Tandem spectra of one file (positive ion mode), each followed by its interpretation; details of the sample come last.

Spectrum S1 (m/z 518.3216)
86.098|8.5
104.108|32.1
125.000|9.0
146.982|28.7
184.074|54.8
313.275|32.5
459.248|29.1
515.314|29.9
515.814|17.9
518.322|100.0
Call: Ion formula C24H50NNaO7P+; adduct and structure open. (p = 1.00). tR 8.3 min.
Annotated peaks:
518.322 C24H50NNaO7P+ precursor
459.248 C21H41NaO7P+ (C3H9N lost)
313.275 C19H37O3+
146.982 C2H5NaO4P+
104.108 C5H14NO+

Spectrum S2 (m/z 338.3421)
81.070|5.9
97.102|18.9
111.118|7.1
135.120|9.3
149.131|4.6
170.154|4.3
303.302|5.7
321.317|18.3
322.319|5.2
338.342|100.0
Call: Likely formula C22H43NO ([M+H]+, ion C22H44NO+). (p = 0.95). tR 8.7 min.
Annotated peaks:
338.342 C22H44NO+ precursor
321.317 C22H41O+ (NH3 lost)
170.154 C10H20NO+ (C12H24 lost)
111.118 C8H15+
97.102 C7H13+
81.070 C6H9+

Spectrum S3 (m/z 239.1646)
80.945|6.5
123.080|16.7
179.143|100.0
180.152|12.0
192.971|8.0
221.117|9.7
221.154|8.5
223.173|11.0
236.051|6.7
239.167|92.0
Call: Ion formula C14H23O3+; adduct and structure open. (p = 0.91). tR 8.3 min.
Annotated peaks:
239.167 C14H23O3+ precursor
221.154 C14H21O2+ (H2O lost)
179.143 C12H19O+ (C2H4O2 lost)

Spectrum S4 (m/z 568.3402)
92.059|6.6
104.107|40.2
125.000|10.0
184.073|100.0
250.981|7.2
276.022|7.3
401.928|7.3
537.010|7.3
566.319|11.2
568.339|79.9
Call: [M+H]+ of LPC 22:6, C30H50NO7P (rule-based lipid annotation). tR 8.3 min.
Annotated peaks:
568.339 C30H51NO7P+ precursor
125.000 C2H6O4P+
104.107 C5H14NO+

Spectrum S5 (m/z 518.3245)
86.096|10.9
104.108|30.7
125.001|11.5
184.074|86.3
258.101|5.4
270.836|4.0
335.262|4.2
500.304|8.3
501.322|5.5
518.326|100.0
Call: lysophosphatidylcholine; LPC 18:3; C26H48NO7P; [M+H]+. tR 7.8 min.
Annotated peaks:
518.326 C26H49NO7P+ precursor
184.074 C5H15NO4P+
125.001 C2H6O4P+
104.108 C5H14NO+
86.096 C5H12N+

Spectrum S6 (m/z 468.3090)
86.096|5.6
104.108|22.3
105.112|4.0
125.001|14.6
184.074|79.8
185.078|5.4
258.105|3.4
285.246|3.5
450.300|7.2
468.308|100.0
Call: LPC 14:0, C22H46NO7P, [M+H]+; lysophosphatidylcholine by its class-specific fragments. The spectrum gives chain length, not branching or attachment site. tR 7.6 min.
Annotated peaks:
468.308 C22H47NO7P+ precursor
450.300 C22H45NO6P+ (H2O lost)
184.074 C5H15NO4P+
125.001 C2H6O4P+
104.108 C5H14NO+
86.096 C5H12N+

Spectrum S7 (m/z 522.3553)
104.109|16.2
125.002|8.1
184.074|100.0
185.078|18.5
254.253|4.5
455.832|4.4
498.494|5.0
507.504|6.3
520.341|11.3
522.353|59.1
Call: Fragments are those of a lysophosphatidylcholine. Mass fits LPC 18:1, C26H52NO7P, as [M+H]+. tR 8.6 min.
Annotated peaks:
522.353 C26H53NO7P+ precursor
184.074 C5H15NO4P+

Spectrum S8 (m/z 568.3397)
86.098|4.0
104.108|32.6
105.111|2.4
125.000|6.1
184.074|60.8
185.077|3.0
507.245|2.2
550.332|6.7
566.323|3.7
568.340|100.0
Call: Lipid: LPC 22:6 (C30H50NO7P, [M+H]+). tR 8.2 min.
Annotated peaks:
568.340 C30H51NO7P+ precursor
550.332 C30H49NO6P+ (H2O lost)
184.074 C5H15NO4P+
125.000 C2H6O4P+
104.108 C5H14NO+
86.098 C5H12N+

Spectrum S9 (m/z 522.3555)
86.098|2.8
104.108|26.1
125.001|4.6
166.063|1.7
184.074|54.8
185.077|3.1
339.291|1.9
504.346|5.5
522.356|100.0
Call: [M+H]+ of LPC 18:1, C26H52NO7P (rule-based lipid annotation). Double-bond position and branching are not determined. tR 8.6 min.
Annotated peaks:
522.356 C26H53NO7P+ precursor
504.346 C26H51NO6P+ (H2O lost)
184.074 C5H15NO4P+
125.001 C2H6O4P+
104.108 C5H14NO+
86.098 C5H12N+

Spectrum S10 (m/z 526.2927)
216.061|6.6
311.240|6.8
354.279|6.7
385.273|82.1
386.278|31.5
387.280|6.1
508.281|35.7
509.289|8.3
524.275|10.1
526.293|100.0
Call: LPE 22:6, C27H44NO7P, [M+H]+; lysophosphatidylethanolamine by its class-specific fragments. tR 8.1 min.
Annotated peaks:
526.293 C27H45NO7P+ precursor
311.240 C22H31O+

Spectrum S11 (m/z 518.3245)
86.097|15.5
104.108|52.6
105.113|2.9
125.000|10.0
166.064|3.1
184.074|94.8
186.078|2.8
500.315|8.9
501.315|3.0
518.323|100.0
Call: lysophosphatidylcholine; LPC 18:3; C26H48NO7P; [M+H]+. tR 7.8 min.
Annotated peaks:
518.323 C26H49NO7P+ precursor
500.315 C26H47NO6P+ (H2O lost)
184.074 C5H15NO4P+
125.000 C2H6O4P+
104.108 C5H14NO+
86.097 C5H12N+

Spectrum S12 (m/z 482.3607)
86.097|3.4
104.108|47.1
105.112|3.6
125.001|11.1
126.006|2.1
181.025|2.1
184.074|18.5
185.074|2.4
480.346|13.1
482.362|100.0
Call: [M+H]+ of C24H52NO6P. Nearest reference: LPC O-16:0; the fit is partial. tR 8.6 min.
Annotated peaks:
482.362 C24H53NO6P+ precursor
184.074 C5H15NO4P+
125.001 C2H6O4P+
104.108 C5H14NO+
86.097 C5H12N+

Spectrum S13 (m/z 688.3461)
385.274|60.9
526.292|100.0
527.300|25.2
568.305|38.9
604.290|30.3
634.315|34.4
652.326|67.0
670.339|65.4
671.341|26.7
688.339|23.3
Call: Formula only (level 4): ion C41H48F2NO6+; adduct uncertain. tR 7.9 min.
Annotated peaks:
670.339 C41H46F2NO5+ (H2O lost)
652.326 C41H44F2NO4+ (2 H2O lost)
634.315 C41H42F2NO3+ (3 H2O lost)

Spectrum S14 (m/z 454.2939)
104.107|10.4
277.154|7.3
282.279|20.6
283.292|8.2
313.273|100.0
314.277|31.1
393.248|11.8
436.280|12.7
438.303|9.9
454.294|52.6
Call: lysophosphatidylethanolamine; LPE 16:0; C21H44NO7P; [M+H]+. tR 8.4 min.

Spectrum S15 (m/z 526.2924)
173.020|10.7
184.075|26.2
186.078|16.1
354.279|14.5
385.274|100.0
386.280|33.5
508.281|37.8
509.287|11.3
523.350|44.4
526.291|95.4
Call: The ion is best explained as C27H45NO7P+. tR 8.1 min.
Annotated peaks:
526.291 C27H45NO7P+ precursor
186.078 C8H12NO4+
184.075 C5H15NO4P+

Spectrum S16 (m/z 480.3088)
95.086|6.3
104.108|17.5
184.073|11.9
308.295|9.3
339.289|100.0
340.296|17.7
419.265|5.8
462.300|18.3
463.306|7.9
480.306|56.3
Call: The ion is best explained as C23H47NO7P+. tR 8.6 min.
Annotated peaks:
480.306 C23H47NO7P+ precursor
462.300 C23H45NO6P+ (H2O lost)
339.289 C21H39O3+ (C2H8NO4P lost)
308.295 C20H38NO+ (C3H9O6P lost)
184.073 C9H12O4+•
104.108 C5H14NO+
95.086 C7H11+

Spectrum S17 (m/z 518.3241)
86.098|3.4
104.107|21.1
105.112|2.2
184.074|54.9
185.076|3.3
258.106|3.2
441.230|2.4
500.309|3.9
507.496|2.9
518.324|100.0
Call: LPC 18:3, C26H48NO7P, [M+H]+; lysophosphatidylcholine by its class-specific fragments. tR 7.8 min.
Annotated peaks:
518.324 C26H49NO7P+ precursor
184.074 C5H15NO4P+
104.107 C5H14NO+

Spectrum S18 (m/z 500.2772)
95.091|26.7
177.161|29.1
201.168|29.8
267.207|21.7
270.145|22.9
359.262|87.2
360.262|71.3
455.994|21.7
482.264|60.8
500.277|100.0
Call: lysophosphatidylethanolamine; LPE 20:5; C25H42NO7P; [M+H]+. The chain is known only by its carbons and double bonds. tR 7.8 min.
Annotated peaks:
500.277 C25H43NO7P+ precursor
359.262 C23H35O3+ (C2H8NO4P lost)

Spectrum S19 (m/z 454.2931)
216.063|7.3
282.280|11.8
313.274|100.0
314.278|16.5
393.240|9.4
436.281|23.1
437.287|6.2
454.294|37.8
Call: Lipid: LPE 16:0 (C21H44NO7P, [M+H]+). tR 8.3 min.
Annotated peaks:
454.294 C21H45NO7P+ precursor
393.240 C19H38O6P+ (C2H7NO lost)
313.274 C19H37O3+ (C2H8NO4P lost)
282.280 C18H36NO+ (C3H9O6P lost)
216.063 C5H15NO6P+

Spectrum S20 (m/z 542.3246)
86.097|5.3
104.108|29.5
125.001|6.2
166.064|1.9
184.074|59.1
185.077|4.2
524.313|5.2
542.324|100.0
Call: lysophosphatidylcholine; LPC 20:5; C28H48NO7P; [M+H]+. tR 7.8 min.
Annotated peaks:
542.324 C28H49NO7P+ precursor
184.074 C5H15NO4P+
125.001 C2H6O4P+
104.108 C5H14NO+
86.097 C5H12N+

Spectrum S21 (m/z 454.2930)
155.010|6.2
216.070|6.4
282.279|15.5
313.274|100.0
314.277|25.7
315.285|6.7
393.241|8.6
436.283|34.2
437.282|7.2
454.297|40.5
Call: Fragments are those of a lysophosphatidylethanolamine. Mass fits LPE 16:0, C21H44NO7P, as [M+H]+. tR 8.3 min.
Annotated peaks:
454.297 C21H45NO7P+ precursor
436.283 C21H43NO6P+ (H2O lost)
393.241 C19H38O6P+ (C2H7NO lost)
313.274 C19H37O3+ (C2H8NO4P lost)
282.279 C18H36NO+ (C3H9O6P lost)
155.010 C3H8O5P+

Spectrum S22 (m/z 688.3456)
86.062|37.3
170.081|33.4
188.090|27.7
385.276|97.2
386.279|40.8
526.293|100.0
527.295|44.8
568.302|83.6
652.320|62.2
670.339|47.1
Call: The ion is best explained as C41H48F2NO6+. tR 7.9 min.
Annotated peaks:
670.339 C41H46F2NO5+ (H2O lost)
652.320 C41H45FO6+•
188.090 C9H12F2NO+
170.081 C8H12NO3+

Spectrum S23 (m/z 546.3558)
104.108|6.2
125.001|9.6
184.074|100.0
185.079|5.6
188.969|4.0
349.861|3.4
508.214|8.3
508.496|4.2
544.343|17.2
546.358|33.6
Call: [M+H]+ of LPC 20:3, C28H52NO7P (rule-based lipid annotation). tR 8.4 min.
Annotated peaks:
546.358 C28H53NO7P+ precursor
184.074 C5H15NO4P+
125.001 C2H6O4P+
104.108 C5H14NO+

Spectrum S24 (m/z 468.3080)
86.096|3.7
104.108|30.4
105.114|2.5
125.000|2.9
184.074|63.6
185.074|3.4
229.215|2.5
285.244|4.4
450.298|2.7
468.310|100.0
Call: LPC 14:0, C22H46NO7P, [M+H]+; lysophosphatidylcholine by its class-specific fragments. tR 7.6 min.
Annotated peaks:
468.310 C22H47NO7P+ precursor
450.298 C22H45NO6P+ (H2O lost)
285.244 C17H33O3+ (C5H14NO4P lost)
184.074 C5H15NO4P+
125.000 C2H6O4P+
104.108 C5H14NO+
86.096 C5H12N+

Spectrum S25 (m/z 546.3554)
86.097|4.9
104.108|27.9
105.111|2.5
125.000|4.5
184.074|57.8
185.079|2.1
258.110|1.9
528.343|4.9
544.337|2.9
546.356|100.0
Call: [M+H]+ of LPC 20:3, C28H52NO7P (rule-based lipid annotation). tR 8.5 min.
Annotated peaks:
546.356 C28H53NO7P+ precursor
184.074 C5H15NO4P+
125.000 C2H6O4P+
104.108 C5H14NO+
86.097 C5H12N+

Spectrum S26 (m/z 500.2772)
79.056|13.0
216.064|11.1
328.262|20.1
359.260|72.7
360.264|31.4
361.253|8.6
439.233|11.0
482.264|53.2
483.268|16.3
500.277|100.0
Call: Level 3: LPE 20:5 | C25H42NO7P | [M+H]+. tR 7.7 min.
Annotated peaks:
500.277 C25H43NO7P+ precursor
361.253 C19H38O4P+ (C6H5NO3 lost)
359.260 C23H35O3+ (C2H8NO4P lost)
216.064 C5H15NO6P+

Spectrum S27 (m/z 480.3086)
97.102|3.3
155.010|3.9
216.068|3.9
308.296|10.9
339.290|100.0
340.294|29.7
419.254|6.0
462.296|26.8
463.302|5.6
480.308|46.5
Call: lysophosphatidylethanolamine; LPE 18:1; C23H46NO7P; [M+H]+. tR 8.5 min.
Annotated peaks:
480.308 C23H47NO7P+ precursor
339.290 C21H39O3+ (C2H8NO4P lost)
308.296 C20H38NO+ (C3H9O6P lost)

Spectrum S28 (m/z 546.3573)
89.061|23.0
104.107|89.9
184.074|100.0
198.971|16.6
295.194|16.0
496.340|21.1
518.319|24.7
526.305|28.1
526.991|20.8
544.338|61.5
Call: Level 3: LPC 20:3 | C28H52NO7P | [M+H]+. tR 8.4 min.
Annotated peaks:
496.340 C24H51NO7P+ (C4H2 lost)
184.074 C5H15NO4P+
104.107 C5H14NO+

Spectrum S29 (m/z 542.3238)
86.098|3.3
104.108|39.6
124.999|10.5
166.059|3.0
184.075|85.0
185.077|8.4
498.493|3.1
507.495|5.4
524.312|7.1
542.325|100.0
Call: Level 3: LPC 20:5 | C28H48NO7P | [M+H]+. tR 7.8 min.
Annotated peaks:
542.325 C28H49NO7P+ precursor
184.075 C5H15NO4P+
104.108 C5H14NO+

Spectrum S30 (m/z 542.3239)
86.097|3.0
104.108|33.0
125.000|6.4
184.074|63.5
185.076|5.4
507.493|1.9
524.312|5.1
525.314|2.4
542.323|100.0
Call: LPC 20:5, C28H48NO7P, [M+H]+; lysophosphatidylcholine by its class-specific fragments. tR 7.8 min.
Annotated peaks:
542.323 C28H49NO7P+ precursor
184.074 C5H15NO4P+
125.000 C2H6O4P+
104.108 C5H14NO+
86.097 C5H12N+

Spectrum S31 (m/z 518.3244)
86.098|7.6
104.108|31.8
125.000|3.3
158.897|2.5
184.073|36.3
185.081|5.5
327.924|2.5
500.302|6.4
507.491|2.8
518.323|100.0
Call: lysophosphatidylcholine; LPC 18:3; C26H48NO7P; [M+H]+. Double-bond position and branching are not determined. tR 7.8 min.
Annotated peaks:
518.323 C26H49NO7P+ precursor
185.081 C9H13O4+
184.073 C9H12O4+•
125.000 C2H6O4P+
104.108 C5H14NO+

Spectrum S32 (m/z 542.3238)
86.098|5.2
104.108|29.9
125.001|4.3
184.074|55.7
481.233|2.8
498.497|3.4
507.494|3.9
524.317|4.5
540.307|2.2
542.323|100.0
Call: LPC 20:5, C28H48NO7P, [M+H]+; lysophosphatidylcholine by its class-specific fragments. The chain is known only by its carbons and double bonds. tR 7.8 min.
Annotated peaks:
542.323 C28H49NO7P+ precursor
524.317 C28H47NO6P+ (H2O lost)
184.074 C5H15NO4P+
125.001 C2H6O4P+
104.108 C5H14NO+

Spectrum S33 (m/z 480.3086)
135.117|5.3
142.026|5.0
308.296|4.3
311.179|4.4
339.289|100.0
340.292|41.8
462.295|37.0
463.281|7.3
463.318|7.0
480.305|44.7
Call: LPE 18:1, C23H46NO7P, [M+H]+; lysophosphatidylethanolamine by its class-specific fragments. tR 8.5 min.
Annotated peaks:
480.305 C23H47NO7P+ precursor
308.296 C20H38NO+ (C3H9O6P lost)
135.117 C10H15+

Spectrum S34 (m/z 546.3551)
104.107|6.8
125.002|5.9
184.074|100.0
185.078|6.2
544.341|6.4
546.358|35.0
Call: lysophosphatidylcholine; LPC 20:3; C28H52NO7P; [M+H]+. tR 8.3 min.
Annotated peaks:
546.358 C28H53NO7P+ precursor
184.074 C5H15NO4P+
104.107 C5H14NO+

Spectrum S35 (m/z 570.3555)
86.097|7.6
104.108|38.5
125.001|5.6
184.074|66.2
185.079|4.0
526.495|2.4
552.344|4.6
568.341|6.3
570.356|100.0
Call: LPC 22:5, C30H52NO7P, [M+H]+; lysophosphatidylcholine by its class-specific fragments. tR 8.4 min.
Annotated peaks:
570.356 C30H53NO7P+ precursor
184.074 C5H15NO4P+
125.001 C2H6O4P+
104.108 C5H14NO+
86.097 C5H12N+

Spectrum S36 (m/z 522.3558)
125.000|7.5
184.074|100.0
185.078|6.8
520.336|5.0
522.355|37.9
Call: Ion formula C26H53NO7P+; adduct and structure open. (p = 1.00). tR 8.5 min.
Annotated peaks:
522.355 C26H53NO7P+ precursor
184.074 C5H15NO4P+
125.000 C2H6O4P+

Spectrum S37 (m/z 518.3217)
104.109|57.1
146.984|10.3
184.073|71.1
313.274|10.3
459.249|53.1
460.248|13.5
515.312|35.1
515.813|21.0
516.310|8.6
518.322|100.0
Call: Ion formula C24H50NNaO7P+; adduct and structure open. Likely class: Glycerophospholipids. (p = 1.00). tR 8.4 min.
Annotated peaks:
518.322 C24H50NNaO7P+ precursor
460.248 C20H40NNaO7P+ (C4H10 lost)
459.249 C21H41NaO7P+ (C3H9N lost)
313.274 C19H37O3+
104.109 C5H14NO+

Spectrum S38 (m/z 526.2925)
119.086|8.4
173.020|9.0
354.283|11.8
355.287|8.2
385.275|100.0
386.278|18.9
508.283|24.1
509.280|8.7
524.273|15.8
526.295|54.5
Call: Lipid: LPE 22:6 (C27H44NO7P, [M+H]+). tR 8.1 min.
Annotated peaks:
526.295 C27H45NO7P+ precursor
508.283 C27H43NO6P+ (H2O lost)
385.275 C25H37O3+ (C2H8NO4P lost)
355.287 C21H39O4+ (C6H6NO3P lost)
354.283 C24H36NO+ (C3H9O6P lost)
119.086 C9H11+

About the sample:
Organism: Mus musculus
MS platform: maXis 4G
Preparation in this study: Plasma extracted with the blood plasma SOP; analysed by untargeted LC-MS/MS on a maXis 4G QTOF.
Group: germ-free mouse
Project: Nobel twin study blood plasma
